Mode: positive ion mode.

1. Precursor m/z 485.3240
441.2996 999 C28H41O4+
107.0854 554 C8H11+
187.1482 547 C14H19+
421.3101 539 C29H41O2+
161.1322 388 C12H17+
367.2627 247 C25H35O2+
119.0856 213 C9H11+
123.0806 203 C8H11O+
395.2939 198 C27H39O2+
439.3210 182 C29H43O3+
215.1432 107 C15H19O+
95.0858 106 C7H11+
145.1012 94 C11H13+
179.1430 94 C12H19O+
189.1278 92 C13H17O+
259.1680 88
159.1173 87 C12H15+
147.1165 86 C11H15+
173.1325 84 C13H17+
133.1012 80 C10H13+
175.1474 79 C13H19+
233.1538 78 C15H21O2+
349.2535 71 C25H33O+
99.0803 69 C6H11O+
121.1012 69 C9H13+
485.3198 68
201.1641 67 C15H21+
175.1110 60 C12H15O+
ID: The ion is C30H45O5+. tR 6.1 min.

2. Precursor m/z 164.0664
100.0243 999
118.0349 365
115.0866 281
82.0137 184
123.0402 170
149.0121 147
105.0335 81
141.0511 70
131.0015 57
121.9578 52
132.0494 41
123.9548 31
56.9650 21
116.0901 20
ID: No confident match or formula. tR 6.1 min.

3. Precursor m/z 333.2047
287.2002 999 C19H27O2+
211.1478 591 C16H19+
269.1898 504 C19H25O+
333.2049 502 C20H29O4+ precursor
241.1941 381 C18H25+
259.1703 279
121.1011 267 C9H13+
107.0856 244 C8H11+
213.1641 237 C16H21+
153.0908 225 C9H13O2+
193.1218 212 C12H17O2+
149.1319 176 C11H17+
315.1955 136 C20H27O3+
109.1013 122 C8H13+
297.1844 108 C20H25O2+
95.0853 105 C7H11+
81.0700 104 C6H9+
155.0852 97 C12H11+
135.1165 94 C10H15+
147.1167 93 C11H15+
269.0201 89
97.0651 88 C6H9O+
93.0698 88 C7H9+
133.1011 87 C10H13+
239.1437 82 C17H19O+
131.0864 66 C10H11+
139.0755 64 C8H11O2+
201.1637 63 C15H21+
ID: C20H29O4+; most likely C20H28O4 as [M+H]+. No structure assigned. tR 6.2 min.

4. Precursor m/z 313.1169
217.0495 999 C12H9O4+
199.0389 377 C12H7O3+
84.9596 137
240.0650 125 C14H10NO3+
235.0600 114
189.0545 37
236.9359 22
218.9271 21
ID: C17H17N2O4+ fits the precursor and fragments; [M+H]+ of C17H16N2O4. Structure not assigned. tR 6.3 min.

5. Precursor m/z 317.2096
271.2053 999 C19H27O+
317.2103 751 C20H29O3+ precursor
253.1943 520 C19H25+
243.2105 461 C18H27+
147.1169 417 C11H15+
121.1009 380 C9H13+
299.2008 372 C20H27O2+
275.1436 361
289.2527 349
123.1169 278 C9H15+
220.9058 232
276.9325 229
109.1012 219 C8H13+
248.9366 203
197.1319 202 C15H17+
161.1326 197 C12H17+
187.1481 196 C14H19+
276.1472 194
119.0855 192 C9H11+
133.1011 173 C10H13+
289.2161 169 C19H29O2+
149.0961 168 C10H13O+
145.1014 167 C11H13+
95.0854 110 C7H11+
173.1329 109 C13H17+
163.1118 107 C11H15O+
218.9275 106
135.1167 105 C10H15+
ID: The ion is C20H29O3+. tR 6.3 min.

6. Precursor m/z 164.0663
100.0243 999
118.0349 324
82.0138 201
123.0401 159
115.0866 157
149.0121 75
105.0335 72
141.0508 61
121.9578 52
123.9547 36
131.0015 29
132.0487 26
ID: Unknown. tR 6.4 min.

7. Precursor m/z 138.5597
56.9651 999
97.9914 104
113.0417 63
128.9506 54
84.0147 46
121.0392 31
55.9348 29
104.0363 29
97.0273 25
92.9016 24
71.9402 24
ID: No annotation. tR 6.4 min.

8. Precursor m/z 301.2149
255.2104 999 C19H27+
301.2155 654 C20H29O2+ precursor
113.0709 543
133.1013 322 C10H13+
109.1011 307 C8H13+
187.0160 275
104.0703 247
173.1321 230 C13H17+
147.1167 221 C11H15+
188.0245 215
230.9445 203
260.9554 197
188.9333 172
121.1012 154 C9H13+
95.0856 149 C7H11+
199.1485 147 C15H19+
159.1168 131 C12H15+
283.2050 123 C20H27O+
58.0655 121
259.1675 121
114.0788 117
57.0703 107 C4H9+
145.1022 100
123.1166 98 C9H15+
161.1316 67 C12H17+
185.1328 63 C14H17+
260.0093 61
193.1223 60 C12H17O2+
ID: The ion is C20H29O2+. tR 6.4 min.

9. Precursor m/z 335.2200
271.2054 999 C19H27O+
253.1948 312 C19H25+
243.2109 298 C18H27+
335.2180 296 C20H31O4+ precursor
289.2163 200 C19H29O2+
173.1324 185 C13H17+
197.1320 166
199.1478 161 C15H19+
181.1221 158 C11H17O2+
299.2016 125
109.1012 124 C8H13+
123.1166 118 C9H15+
317.2099 108 C20H29O3+
201.1634 68 C15H21+
147.1171 68 C11H15+
121.1012 62 C9H13+
211.1478 57
145.1012 55 C11H13+
167.1070 52 C10H15O2+
175.1480 46 C13H19+
193.1225 45 C12H17O2+
163.1117 45 C11H15O+
133.1015 43 C10H13+
179.1067 42 C11H15O2+
171.1172 41 C13H15+
161.1332 38
135.1169 38
95.0854 36
ID: C20H31O4+; most likely C20H30O4 as [M+H]+. No structure assigned. tR 6.6 min.

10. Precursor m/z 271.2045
271.2058 999 C19H27O+ precursor
197.1325 578 C15H17+
185.1326 495 C14H17+
173.1323 394 C13H17+
199.1478 341 C15H19+
187.1480 309 C14H19+
207.0205 304
171.1165 280 C13H15+
253.1940 274 C19H25+
145.1008 219 C11H13+
147.1167 214 C11H15+
225.0315 196
95.0857 159 C7H11+
230.2470 152
109.1013 124 C8H13+
243.2100 109 C18H27+
243.1737 85 C17H23O+
161.1323 82 C12H17+
131.0855 82 C10H11+
157.1008 81 C12H13+
213.1622 77
183.1163 77 C14H15+
81.0699 73 C6H9+
133.1012 70 C10H13+
155.0859 69 C12H11+
83.0855 68 C6H11+
105.0697 67 C8H9+
113.0707 67
ID: The ion is C19H27O+. tR 6.6 min.

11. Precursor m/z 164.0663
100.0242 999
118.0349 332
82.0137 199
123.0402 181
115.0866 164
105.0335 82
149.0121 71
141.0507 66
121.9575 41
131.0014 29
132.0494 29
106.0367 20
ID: No confident match or formula. tR 6.6 min.

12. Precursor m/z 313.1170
217.0494 999 C12H9O4+
199.0387 402 C12H7O3+
84.9596 123
240.0646 111 C14H10NO3+
235.0605 88
ID: Level 4: C17H16N2O4 | [M+H]+. tR 6.6 min.

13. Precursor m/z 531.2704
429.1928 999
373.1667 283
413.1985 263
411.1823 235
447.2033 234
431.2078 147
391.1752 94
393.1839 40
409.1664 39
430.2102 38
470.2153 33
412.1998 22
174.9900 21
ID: Unknown. tR 6.7 min.

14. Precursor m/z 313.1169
217.0494 999 C12H9O4+
199.0388 407 C12H7O3+
84.9597 139
240.0652 100 C14H10NO3+
235.0598 91
ID: Best formula C17H16N2O4 as [M+H]+; not identified further. tR 6.8 min.

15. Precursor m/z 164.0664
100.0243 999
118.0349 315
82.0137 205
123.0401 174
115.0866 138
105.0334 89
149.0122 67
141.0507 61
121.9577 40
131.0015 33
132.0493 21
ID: No annotation. tR 6.9 min.

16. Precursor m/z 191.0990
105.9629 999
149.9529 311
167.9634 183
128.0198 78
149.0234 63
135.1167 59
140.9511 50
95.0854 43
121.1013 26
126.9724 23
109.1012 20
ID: Unknown. tR 6.9 min.

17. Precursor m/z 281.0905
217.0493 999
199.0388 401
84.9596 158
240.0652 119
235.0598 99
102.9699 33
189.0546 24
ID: Unknown. tR 6.9 min.

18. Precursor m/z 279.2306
95.0855 999 C7H11+
81.0699 962 C6H9+
109.1012 873 C8H13+
67.0543 630 C5H7+
123.1168 447 C9H15+
279.2316 235 C18H31O2+ precursor
192.9113 174
137.1322 169 C10H17+
149.0234 143
121.1013 100 C9H13+
107.0856 96 C8H11+
210.9214 86
133.1011 73 C10H13+
69.0701 71 C5H9+
135.1169 70 C10H15+
57.0702 69 C4H9+
83.0854 68 C6H11+
173.1333 66
93.0699 40 C7H9+
147.1163 38
174.8996 32
149.1325 30
145.1013 29
97.1013 28
261.2205 27
119.0857 26
163.1485 26
113.0959 26
ID: The ion is C18H31O2+. tR 6.9 min.

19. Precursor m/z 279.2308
81.0699 999 C6H9+
95.0855 745 C7H11+
149.0231 497
109.1011 450 C8H13+
67.0544 414 C5H7+
57.0702 402 C4H9+
192.9107 350
210.9214 342
123.1166 329 C9H15+
141.1271 260 C9H17O+
121.1011 252 C9H13+
71.0856 144 C5H11+
233.9377 130
215.9261 130
135.1171 126 C10H15+
93.0700 122 C7H9+
279.2306 122 C18H31O2+ precursor
149.1322 119 C11H17+
159.1172 109
137.1325 104 C10H17+
196.9753 103
213.9396 79
174.9005 73
163.1484 72 C12H19+
83.0854 71 C6H11+
90.9771 62
146.9297 56
68.9342 52
ID: The ion is C18H31O2+. tR 7.0 min.

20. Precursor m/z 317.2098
271.2053 999 C19H27O+
109.1012 218 C8H13+
299.1999 115 C20H27O2+
317.2107 105 C20H29O3+ precursor
253.1946 72 C19H25+
149.0958 38
243.2111 26
215.1432 25
ID: C20H29O3+; most likely C20H28O3 as [M+H]+. No structure assigned. tR 7.1 min.
Structure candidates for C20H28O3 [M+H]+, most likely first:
  CC(C)C1=CCC2C(=CCC3C(C)(C(=O)O)CCCC23C)C1=O, p=9%
  C=CC1(C)CC2CCC3C(C)(C(=O)O)CCCC3(C)C2=CC1=O, p=8%
  7-oxo-13-epi-pimara-8,15-dien-18-oic acid, C=CC1(C)CCC2=C(C1)C(=O)CC1C(C)(C(=O)O)CCCC21C, p=8%
  Gibberellin A12 aldehyde, C=C1CC23CC1CCC2C1(C)CCCC(C)(C(=O)O)C1C3C=O, p=4%
  CC(C)C1=CC2=CCC3C(C)(C(=O)O)CCCC3(C)C2CC1=O, p=4%
  other, p=67%

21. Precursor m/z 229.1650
115.0866 999 C5H11N2O+
164.9848 554
116.9517 119
188.0004 100
113.9636 98
163.9652 88
119.9750 88
145.9543 81
165.9641 68
121.9727 55
ID: The ion is C10H21N4O2+. tR 7.2 min.

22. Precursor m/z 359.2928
135.1168 999 C10H15+
149.1325 940 C11H17+
95.0855 850 C7H11+
121.1011 718 C9H13+
81.0698 703 C6H9+
359.2959 590 C24H39O2+ precursor
109.1011 575 C8H13+
163.1480 490 C12H19+
317.2084 450
195.1376 399 C12H19O2+
107.0855 324 C8H11+
177.1275 277 C12H17O+
181.1224 246 C11H17O2+
249.1842 221 C16H25O2+
189.1637 218 C14H21+
177.1637 218 C13H21+
318.2111 214
123.1171 207 C9H15+
93.0697 202 C7H9+
147.1167 161 C11H15+
209.1534 154 C13H21O2+
161.1325 151 C12H17+
263.2012 150 C17H27O2+
133.1010 140 C10H13+
203.1786 140 C15H23+
153.0911 133 C9H13O2+
163.1118 127 C11H15O+
235.1697 124 C15H23O2+
ID: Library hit: Lithocholic acid; C24H40O3; [M+H-H2O]+; CC(CCC(=O)O)C1CCC2C3CCC4CC(O)CCC4(C)C3CCC12C. tR 7.3 min.

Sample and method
Organism: Mandrillus sphinx
Acquired on: Q Exactive
Extract: 50% methanol
Material: feces
Method: LC-MS/MS, Q Exactive, DDA
Data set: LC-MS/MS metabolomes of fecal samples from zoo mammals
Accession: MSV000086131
